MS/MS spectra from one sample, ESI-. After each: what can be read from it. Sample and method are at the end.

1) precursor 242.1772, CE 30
'41.998' '8' CNO-
'61.989' '100'
'74.027' '7'
'95.933' '10'
'168.018' '7'
'181.158' '10' C12H21O- (loss of CH3NO2)
'225.149' '23' C13H21O3- (loss of NH3)
What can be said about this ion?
Ion formula C13H24NO3-; adduct and structure open. (p = 0.98). Eluted at 1.9 min.

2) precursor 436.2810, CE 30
'61.989' '1'
'78.961' '7'
'140.010' '8' C2H7NO4P-
'166.016' '6'
'196.036' '18' C5H11NO5P-
'212.061' '7'
'239.238' '9' C16H31O-
'261.116' '1'
'375.242' '5'
'436.287' '100' C21H43NO6P- (precursor)
What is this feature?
Ion formula C21H43NO6P-; adduct and structure open. Class: Glycerophospholipids. (p = 1.00). Eluted at 1.9 min.

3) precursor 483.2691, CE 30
'255.234' '100' C16H31O2-
'483.271' '26' C22H44O9P- (precursor)
Annotation?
Level 3: LPG 16:0 | C22H45O9P | [M-H]-. The spectrum gives chain length, not branching or attachment site. Eluted at 2.0 min.

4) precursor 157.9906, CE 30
'61.990' '10'
'79.958' '100'
'94.031' '38' C5H4NO- (loss of O2S)
'157.990' '15'
What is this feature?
Ion C5H4NO3S-, likely [M-H]- of C5H5NO3S; structure open. Class: Pyridines and derivatives. (p = 0.99). Eluted at 2.0 min.
Ranked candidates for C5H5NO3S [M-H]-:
- pyridine-3-sulfonic acid, O=S(=O)(O)c1cccnc1: 0.21
- pyridine-2-sulfonic acid, O=S(=O)(O)c1ccccn1: 0.06
- pyridine-4-sulfonic acid, O=S(=O)(O)c1ccncc1: 0.05
- something else: 0.68

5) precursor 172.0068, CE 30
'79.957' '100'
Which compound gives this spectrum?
Ion formula C6H6NO3S-; adduct and structure open. (p = 0.98). Eluted at 2.0 min.

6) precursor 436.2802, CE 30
'78.959' '4' O3P-
'140.015' '11'
'166.009' '2'
'196.036' '24' C5H11NO5P-
'212.050' '1'
'239.238' '13' C16H31O-
'375.221' '2'
'375.234' '3'
'436.285' '100' C21H43NO6P- (precursor)
What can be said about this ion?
Ion formula C21H43NO6P-; adduct and structure open. Class: Glycerophospholipids. (p = 1.00). Eluted at 2.0 min.

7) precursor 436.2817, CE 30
'61.988' '1'
'78.957' '4'
'140.014' '5'
'196.036' '13' C5H11NO5P-
'239.229' '3'
'239.242' '6'
'375.212' '1'
'375.227' '7' C19H36O5P- (loss of C2H7NO)
'436.285' '100' C21H43NO6P- (precursor)
Identity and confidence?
Ion formula C21H43NO6P-; adduct and structure open. Class: Glycerophospholipids. (p = 1.00). Eluted at 2.1 min.

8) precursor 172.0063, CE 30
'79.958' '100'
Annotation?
Ion C6H6NO3S-, likely [M-H]- of C6H7NO3S; structure open. (p = 0.98). Eluted at 2.1 min.
Ranked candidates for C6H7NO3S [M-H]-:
- Metanilic acid, Nc1cccc(S(=O)(=O)O)c1: 0.31
- Sulfanilic acid, Nc1ccc(S(=O)(=O)O)cc1: 0.17
- Aniline-2-sulfonic acid, Nc1ccccc1S(=O)(=O)O: 0.11
- 7-azabicyclo[2.2.1]hepta-2,5-diene-2-sulfonic acid, O=S(=O)(O)C1=CC2C=CC1N2: 0.03
- something else: 0.38

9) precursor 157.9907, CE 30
'61.991' '5'
'79.957' '100'
'94.031' '42' C5H4NO- (loss of O2S)
'157.991' '37' C5H4NO3S- (precursor)
What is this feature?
Ion C5H4NO3S-, likely [M-H]- of C5H5NO3S; structure open. Class: Pyridines and derivatives. (p = 0.99). Eluted at 2.1 min.
Ranked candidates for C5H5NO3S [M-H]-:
- pyridine-3-sulfonic acid, O=S(=O)(O)c1cccnc1: 0.21
- pyridine-2-sulfonic acid, O=S(=O)(O)c1ccccn1: 0.06
- pyridine-4-sulfonic acid, O=S(=O)(O)c1ccncc1: 0.05
- something else: 0.68

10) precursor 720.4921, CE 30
'257.226' '3' C19H29-
'301.216' '24' C20H29O2-
'345.026' '2'
'418.284' '2'
'436.278' '5'
'436.305' '2'
'577.256' '4'
'646.414' '3'
'657.480' '6'
'657.508' '6'
'720.498' '100' C41H71NO7P- (precursor)
Which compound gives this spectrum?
Ion C41H71NO7P-, likely [M-H]- of C41H72NO7P; structure open. Class: Glycerophospholipids. (p = 0.94). Eluted at 2.1 min.

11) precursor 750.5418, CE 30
'303.232' '22' C20H31O2-
'331.263' '1' C22H35O2-
'464.315' '3' C23H47NO6P-
'750.547' '100' C43H77NO7P- (precursor)
Annotation?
Ion C43H77NO7P-, likely [M-H]- of C43H78NO7P; structure open. Class: Glycerophospholipids. (p = 0.98). Eluted at 2.2 min.

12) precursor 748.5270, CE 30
'257.226' '1' C19H29-
'301.217' '8' C20H29O2-
'303.231' '15' C20H31O2-
'462.305' '2'
'464.316' '2' C23H47NO6P-
'720.499' '1' C41H71NO7P- (loss of C2H4)
'746.146' '1'
'748.531' '100' C43H75NO7P- (precursor)
Which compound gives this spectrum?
Ion C43H75NO7P-, likely [M-H]- of C43H76NO7P; structure open. Class: Glycerophospholipids. (p = 0.99). Eluted at 2.2 min.

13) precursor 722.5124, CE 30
'303.233' '34' C20H31O2-
'436.284' '6' C21H43NO6P-
'722.514' '100' C41H73NO7P- (precursor)
What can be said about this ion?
Ion C41H73NO7P-, likely [M-H]- of C41H74NO7P; structure open. Class: Glycerophospholipids. (p = 0.99). Eluted at 2.2 min.

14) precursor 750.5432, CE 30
'303.233' '21' C20H31O2-
'464.312' '4' C23H47NO6P-
'750.548' '100' C43H77NO7P- (precursor)
Identity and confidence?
Ion C43H77NO7P-, likely [M-H]- of C43H78NO7P; structure open. Class: Glycerophospholipids. (p = 0.98). Eluted at 2.2 min.

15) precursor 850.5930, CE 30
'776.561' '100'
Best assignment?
Ion formula C48H85NO9P-; adduct and structure open. Class: Glycerophospholipids. (p = 0.98). Eluted at 2.2 min.

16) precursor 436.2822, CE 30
'78.958' '2' O3P-
'140.014' '7'
'196.037' '24' C5H11NO5P-
'239.236' '15' C16H31O-
'319.098' '1'
'375.233' '4' C19H36O5P- (loss of C2H7NO)
'393.248' '2'
'436.285' '100' C21H43NO6P- (precursor)
Annotation?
Ion formula C21H43NO6P-; adduct and structure open. Class: Glycerophospholipids. (p = 1.00). Eluted at 2.2 min.

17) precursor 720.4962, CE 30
'257.226' '3' C19H29-
'301.218' '35' C20H29O2-
'418.270' '2'
'436.282' '5' C21H43NO6P-
'720.500' '100' C41H71NO7P- (precursor)
Identity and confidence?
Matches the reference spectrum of PE O-36:6: C41H72NO7P, ion [M-H]-. Only the total of carbons and double bonds is known. (ether phosphatidylethanolamine). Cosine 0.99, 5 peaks. Eluted at 2.2 min.

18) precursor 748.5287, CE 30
'301.217' '9' C20H29O2-
'303.235' '16' C20H31O2-
'462.299' '2' C23H45NO6P-
'464.312' '1' C23H47NO6P-
'748.534' '100' C43H75NO7P- (precursor)
What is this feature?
Ion C43H75NO7P-, likely [M-H]- of C43H76NO7P; structure open. Class: Glycerophospholipids. (p = 0.99). Eluted at 2.2 min.

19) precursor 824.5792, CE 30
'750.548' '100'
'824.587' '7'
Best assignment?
Ion formula C46H83NO9P-; adduct and structure open. Class: Glycerophospholipids. (p = 0.99). Eluted at 2.2 min.

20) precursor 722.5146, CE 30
'303.233' '37' C20H31O2-
'436.282' '6' C21H43NO6P-
'722.514' '100' C41H73NO7P- (precursor)
Identity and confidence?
Ion C41H73NO7P-, likely [M-H]- of C41H74NO7P; structure open. Class: Glycerophospholipids. (p = 0.98). Eluted at 2.2 min.

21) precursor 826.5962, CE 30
'303.234' '5' C20H31O2-
'752.562' '100'
'826.603' '8' C46H85NO9P- (precursor)
What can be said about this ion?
Lipid PC O-36:4 (C44H82NO7P, [M+CH3COO]-); chains and positions are not fixed. (p = 0.93). Eluted at 2.2 min.

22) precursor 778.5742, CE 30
'301.223' '1'
'303.234' '3' C20H31O2-
'331.265' '7' C22H35O2-
'446.297' '1'
'464.316' '1' C23H47NO6P-
'704.565' '1'
'778.576' '100' C45H81NO7P- (precursor)
What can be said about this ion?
Lipid PE O-40:5 (C45H82NO7P, [M-H]-); chains and positions are not fixed. (p = 0.93). Eluted at 2.2 min.

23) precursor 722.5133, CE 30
'303.233' '37' C20H31O2-
'436.285' '7' C21H43NO6P-
'722.516' '100' C41H73NO7P- (precursor)
Which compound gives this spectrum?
Ion C41H73NO7P-, likely [M-H]- of C41H74NO7P; structure open. Class: Glycerophospholipids. (p = 0.99). Eluted at 2.2 min.

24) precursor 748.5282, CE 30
'257.226' '1' C19H29-
'301.217' '10' C20H29O2-
'303.233' '15' C20H31O2-
'462.299' '3' C23H45NO6P-
'464.317' '2' C23H47NO6P-
'748.532' '100' C43H75NO7P- (precursor)
Best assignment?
Ion C43H75NO7P-, likely [M-H]- of C43H76NO7P; structure open. Class: Glycerophospholipids. (p = 0.99). Eluted at 2.2 min.

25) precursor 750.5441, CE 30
'303.233' '20' C20H31O2-
'331.263' '1' C22H35O2-
'464.314' '4' C23H47NO6P-
'750.547' '100'
What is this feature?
Ion C43H77NO7P-, likely [M-H]- of C43H78NO7P; structure open. Class: Glycerophospholipids. (p = 0.98). Eluted at 2.2 min.

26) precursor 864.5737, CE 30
'778.577' '8' C45H81NO7P- (loss of C3H2O3)
'790.541' '100'
'864.569' '4' C48H83NO10P- (precursor)
What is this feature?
Ion formula C48H83NO10P-; adduct and structure open. Class: Glycerophospholipids. (p = 0.91). Eluted at 2.3 min.

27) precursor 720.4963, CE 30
'257.229' '4' C19H29-
'301.220' '37' C20H29O2-
'436.283' '7' C21H43NO6P-
'720.505' '100' C41H71NO7P- (precursor)
What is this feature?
[M-H]- of PE O-36:6, C41H72NO7P; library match, given at the level the spectrum supports. Compound class: ether phosphatidylethanolamine. Eluted at 2.3 min.

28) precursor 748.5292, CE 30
'257.227' '1' C19H29-
'301.218' '11' C20H29O2-
'303.233' '14' C20H31O2-
'462.299' '2' C23H45NO6P-
'464.311' '1' C23H47NO6P-
'748.534' '100' C43H75NO7P- (precursor)
Which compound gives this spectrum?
Ion C43H75NO7P-, likely [M-H]- of C43H76NO7P; structure open. Class: Glycerophospholipids. (p = 0.99). Eluted at 2.3 min.

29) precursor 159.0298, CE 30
'41.004' '6' C2HO-
'59.016' '13'
'69.036' '32' C4H5O- (loss of C2H2O4)
'97.028' '100' C5H5O2- (loss of CH2O3)
'99.001' '6'
'99.013' '9'
Which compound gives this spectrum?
Ion C6H7O5-, likely [M-H]- of C6H8O5; structure open. (p = 0.99). Eluted at 2.3 min.
Ranked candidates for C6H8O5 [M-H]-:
- 2-(3-hydroxy-5-oxooxolan-2-yl)acetic acid, O=C(O)CC1OC(=O)CC1O: 0.10
- something else: 0.90

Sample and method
Acquired on: ABI Sciex 6600 TripleTOF
Method: HILIC, negative mode
Run type: pooled QC
Run details: sample source: holobiont; chromatography: HILIC; ACQUITY UPLC BEH Amide (100 x 2.1mm,1.7um); material: Holobiont
Dataset: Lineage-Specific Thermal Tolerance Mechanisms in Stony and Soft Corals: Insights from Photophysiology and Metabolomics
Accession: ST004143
